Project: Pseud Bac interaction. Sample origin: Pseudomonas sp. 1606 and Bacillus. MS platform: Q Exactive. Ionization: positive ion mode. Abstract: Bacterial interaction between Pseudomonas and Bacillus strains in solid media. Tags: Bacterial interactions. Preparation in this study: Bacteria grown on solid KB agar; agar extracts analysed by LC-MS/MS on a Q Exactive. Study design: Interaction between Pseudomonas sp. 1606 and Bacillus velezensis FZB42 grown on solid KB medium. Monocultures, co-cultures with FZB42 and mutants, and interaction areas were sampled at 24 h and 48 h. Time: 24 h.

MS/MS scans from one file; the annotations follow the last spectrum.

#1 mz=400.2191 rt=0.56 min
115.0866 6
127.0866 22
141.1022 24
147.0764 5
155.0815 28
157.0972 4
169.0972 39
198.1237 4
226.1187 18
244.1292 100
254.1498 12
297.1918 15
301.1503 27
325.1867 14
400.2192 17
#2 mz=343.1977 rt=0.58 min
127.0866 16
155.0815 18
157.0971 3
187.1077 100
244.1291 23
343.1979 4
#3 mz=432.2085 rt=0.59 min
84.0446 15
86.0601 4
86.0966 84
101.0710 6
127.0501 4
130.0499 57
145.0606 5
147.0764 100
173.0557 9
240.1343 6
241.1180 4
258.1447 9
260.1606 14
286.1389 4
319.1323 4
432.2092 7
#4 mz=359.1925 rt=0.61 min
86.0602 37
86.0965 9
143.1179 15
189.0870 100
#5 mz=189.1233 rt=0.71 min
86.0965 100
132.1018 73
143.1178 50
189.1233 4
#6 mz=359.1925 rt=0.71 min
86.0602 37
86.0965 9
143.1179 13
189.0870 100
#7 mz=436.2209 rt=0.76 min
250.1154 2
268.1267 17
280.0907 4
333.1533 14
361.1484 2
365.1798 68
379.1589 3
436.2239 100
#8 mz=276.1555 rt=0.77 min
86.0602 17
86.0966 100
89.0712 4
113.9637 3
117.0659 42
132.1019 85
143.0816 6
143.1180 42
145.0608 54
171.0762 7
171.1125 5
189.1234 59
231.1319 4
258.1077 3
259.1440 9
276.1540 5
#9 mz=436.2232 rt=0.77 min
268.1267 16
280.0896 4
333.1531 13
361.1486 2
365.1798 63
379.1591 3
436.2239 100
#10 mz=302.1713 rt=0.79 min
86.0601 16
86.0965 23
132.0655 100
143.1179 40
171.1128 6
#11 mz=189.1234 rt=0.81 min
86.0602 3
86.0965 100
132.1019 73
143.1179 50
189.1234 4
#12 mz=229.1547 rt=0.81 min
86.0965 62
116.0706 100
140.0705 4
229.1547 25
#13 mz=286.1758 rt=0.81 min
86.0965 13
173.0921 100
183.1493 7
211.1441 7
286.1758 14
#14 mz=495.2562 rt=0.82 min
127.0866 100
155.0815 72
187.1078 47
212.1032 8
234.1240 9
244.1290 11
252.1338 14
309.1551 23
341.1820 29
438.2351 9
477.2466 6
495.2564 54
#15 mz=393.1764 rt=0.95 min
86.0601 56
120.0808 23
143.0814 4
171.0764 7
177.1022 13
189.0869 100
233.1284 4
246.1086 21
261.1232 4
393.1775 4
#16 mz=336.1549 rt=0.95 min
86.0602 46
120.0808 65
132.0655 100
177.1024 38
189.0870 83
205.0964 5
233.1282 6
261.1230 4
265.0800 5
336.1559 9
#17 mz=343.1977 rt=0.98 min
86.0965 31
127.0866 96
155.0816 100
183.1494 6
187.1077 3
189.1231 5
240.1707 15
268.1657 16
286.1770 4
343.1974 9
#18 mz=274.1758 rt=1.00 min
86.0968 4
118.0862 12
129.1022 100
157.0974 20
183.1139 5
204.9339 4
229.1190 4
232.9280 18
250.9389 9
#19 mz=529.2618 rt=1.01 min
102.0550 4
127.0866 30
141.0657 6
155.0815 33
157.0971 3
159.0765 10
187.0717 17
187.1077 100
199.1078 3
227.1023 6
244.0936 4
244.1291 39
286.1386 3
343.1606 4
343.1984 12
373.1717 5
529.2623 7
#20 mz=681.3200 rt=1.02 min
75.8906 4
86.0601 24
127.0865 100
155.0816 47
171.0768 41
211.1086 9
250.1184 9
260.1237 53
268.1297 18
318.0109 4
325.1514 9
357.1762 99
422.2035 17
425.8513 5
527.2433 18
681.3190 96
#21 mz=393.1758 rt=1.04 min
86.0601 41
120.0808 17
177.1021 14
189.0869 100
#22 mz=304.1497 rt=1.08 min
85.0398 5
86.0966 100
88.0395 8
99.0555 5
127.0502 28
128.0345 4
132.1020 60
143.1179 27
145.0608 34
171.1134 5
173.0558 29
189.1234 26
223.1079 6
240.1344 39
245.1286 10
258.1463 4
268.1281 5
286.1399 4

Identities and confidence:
1 (400.2191): Ion C17H30N5O6+, likely [M+H]+ of C17H29N5O6; structure open. Class: Polypeptides.
Structure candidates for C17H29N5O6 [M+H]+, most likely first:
  0.23 CC(NC(=O)C1CCCN1C(=O)CNC(=O)C(N)C(C)C)C(=O)NCC(=O)O (in silico)
  0.77 none of these
2 (343.1977): Ion C15H27N4O5+, likely [M+H]+ of C15H26N4O5; structure open. Class: Polypeptides.
Structure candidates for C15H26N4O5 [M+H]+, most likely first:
  0.22 CC(NC(=O)C1CCCN1C(=O)CNC(=O)C(N)C(C)C)C(=O)O (in silico)
  0.78 none of these
3 (432.2085): Ion C17H30N5O8+, likely [M+H]+ of C17H29N5O8; structure open.
4 (359.1925): Ion C15H27N4O6+, likely [M+H]+ of C15H26N4O6; structure open. Class: Carboxylic acids and derivatives.
Structure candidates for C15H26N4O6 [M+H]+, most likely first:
  0.10 CC(C)CC(NC(=O)CN)C(=O)N1CC(O)CC1C(=O)NCC(=O)O (in silico)
  0.04 CCC(C)C(NC(=O)CN)C(=O)N1CC(O)CC1C(=O)NCC(=O)O (in silico)
  0.86 none of these
5 (189.1233): The ion is C8H17N2O3+. Class: Carboxylic acids and derivatives.
6 (359.1925): Ion C15H27N4O6+, likely [M+H]+ of C15H26N4O6; structure open. Class: Carboxylic acids and derivatives.
Structure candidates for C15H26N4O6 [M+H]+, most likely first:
  0.10 CC(C)CC(NC(=O)CN)C(=O)N1CC(O)CC1C(=O)NCC(=O)O (in silico)
  0.04 CCC(C)C(NC(=O)CN)C(=O)N1CC(O)CC1C(=O)NCC(=O)O (in silico)
  0.86 none of these
7 (436.2209): Unknown.
8 (276.1555): Ion C11H22N3O5+, likely [M+H]+ of C11H21N3O5; structure open. Class: Carboxylic acids and derivatives.
Structure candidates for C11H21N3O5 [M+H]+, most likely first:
  0.28 Ser-Gly-Leu, CC(C)CC(NC(=O)CNC(=O)C(N)CO)C(=O)O
  0.09 Ser-Gly-Ile, CCC(C)C(NC(=O)CNC(=O)C(N)CO)C(=O)O
  0.63 none of these
9 (436.2232): No annotation.
10 (302.1713): Ion C13H24N3O5+, likely [M+H]+ of C13H23N3O5; structure open. Class: Carboxylic acids and derivatives.
Structure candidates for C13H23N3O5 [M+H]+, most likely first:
  0.27 CC(C)CC(NC(=O)CN)C(=O)N1CC(O)CC1C(=O)O
  0.06 CCC(C)C(NC(=O)CN)C(=O)N1CC(O)CC1C(=O)O (in silico)
  0.67 none of these
11 (189.1234): The ion is C8H17N2O3+. Class: Carboxylic acids and derivatives.
12 (229.1547): Ion C11H21N2O3+, likely [M+H]+ of C11H20N2O3; structure open. Class: Carboxylic acids and derivatives.
Structure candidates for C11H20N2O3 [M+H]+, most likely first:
  0.18 H-Ile-Pro-OH, CCC(C)C(N)C(=O)N1CCCC1C(=O)O
  0.14 Leucylproline, CC(C)CC(N)C(=O)N1CCCC1C(=O)O
  0.68 none of these
13 (286.1758): Ion C13H24N3O4+, likely [M+H]+ of C13H23N3O4; structure open. Class: Carboxylic acids and derivatives.
Structure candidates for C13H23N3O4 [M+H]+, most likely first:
  0.30 Leu-Pro-Gly, CC(C)CC(N)C(=O)N1CCCC1C(=O)NCC(=O)O
  0.25 Ile-Pro-Gly, CCC(C)C(N)C(=O)N1CCCC1C(=O)NCC(=O)O
  0.45 none of these
14 (495.2562): Ion C22H35N6O7+, likely [M+H]+ of C22H34N6O7; structure open. Class: Polypeptides.
Structure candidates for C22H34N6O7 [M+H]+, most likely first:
  0.20 CC(NC(=O)C1CCCN1C(=O)CNC(=O)C1CCCN1C(=O)C1CCCN1C(=O)CN)C(=O)O (in silico)
  0.80 none of these
15 (393.1764): Ion C18H25N4O6+, likely [M+H]+ of C18H24N4O6; structure open. Class: Carboxylic acids and derivatives.
Structure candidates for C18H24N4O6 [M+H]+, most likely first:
  0.19 NC(Cc1ccccc1)C(=O)NCC(=O)N1CC(O)CC1C(=O)NCC(=O)O (in silico)
  0.03 NCC(=O)NC(Cc1ccccc1)C(=O)N1CC(O)CC1C(=O)NCC(=O)O (in silico)
  0.78 none of these
16 (336.1549): Ion C16H22N3O5+, likely [M+H]+ of C16H21N3O5; structure open. Class: Carboxylic acids and derivatives.
Structure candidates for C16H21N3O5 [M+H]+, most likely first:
  0.21 NC(Cc1ccccc1)C(=O)NCC(=O)N1CC(O)CC1C(=O)O (in silico)
  0.79 none of these
17 (343.1977): Ion C15H27N4O5+, likely [M+H]+ of C15H26N4O5; structure open. Class: Polypeptides.
Structure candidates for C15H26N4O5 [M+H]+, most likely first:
  0.11 CC(C)CC(NC(=O)C1CCCN1C(=O)CN)C(=O)NCC(=O)O (in silico)
  0.89 none of these
18 (274.1758): Ion C12H24N3O4+, likely [M+H]+ of C12H23N3O4; structure open.
Structure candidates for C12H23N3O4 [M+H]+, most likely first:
  0.23 Gly-Val-Val, CC(C)C(NC(=O)C(NC(=O)CN)C(C)C)C(=O)O
  0.77 none of these
19 (529.2618): Ion C22H37N6O9+, likely [M+H]+ of C22H36N6O9; structure open. Class: Polypeptides.
Structure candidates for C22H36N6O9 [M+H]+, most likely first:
  0.14 CC(NC(=O)C1CCCN1C(=O)CNC(=O)C(NC(=O)C(CCC(=O)O)NC(=O)CN)C(C)C)C(=O)O (in silico)
  0.86 none of these
20 (681.3200): Ion C29H45N8O11+, likely [M+H]+ of C29H44N8O11; structure open.
Structure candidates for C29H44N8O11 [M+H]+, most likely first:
  0.16 CC(NC(=O)CNC(=O)C1CC(O)CN1C(=O)C1CCCN1C(=O)CNC(=O)C1CC(O)CN1C(=O)C1CCCN1C(=O)CN)C(=O)O (in silico)
  0.84 none of these
21 (393.1758): Ion C18H25N4O6+, likely [M+H]+ of C18H24N4O6; structure open. Class: Carboxylic acids and derivatives.
Structure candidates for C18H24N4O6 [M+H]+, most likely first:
  0.19 NC(Cc1ccccc1)C(=O)NCC(=O)N1CC(O)CC1C(=O)NCC(=O)O (in silico)
  0.03 NCC(=O)NC(Cc1ccccc1)C(=O)N1CC(O)CC1C(=O)NCC(=O)O (in silico)
  0.78 none of these
22 (304.1497): Ion C12H22N3O6+, likely [M+H]+ of C12H21N3O6; structure open. Class: Polypeptides.
Structure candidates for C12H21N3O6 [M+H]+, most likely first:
  0.17 Asp-Gly-Leu, CC(C)CC(NC(=O)CNC(=O)C(N)CC(=O)O)C(=O)O
  0.09 Asp-Gly-Ile, CCC(C)C(NC(=O)CNC(=O)C(N)CC(=O)O)C(=O)O
  0.74 none of these
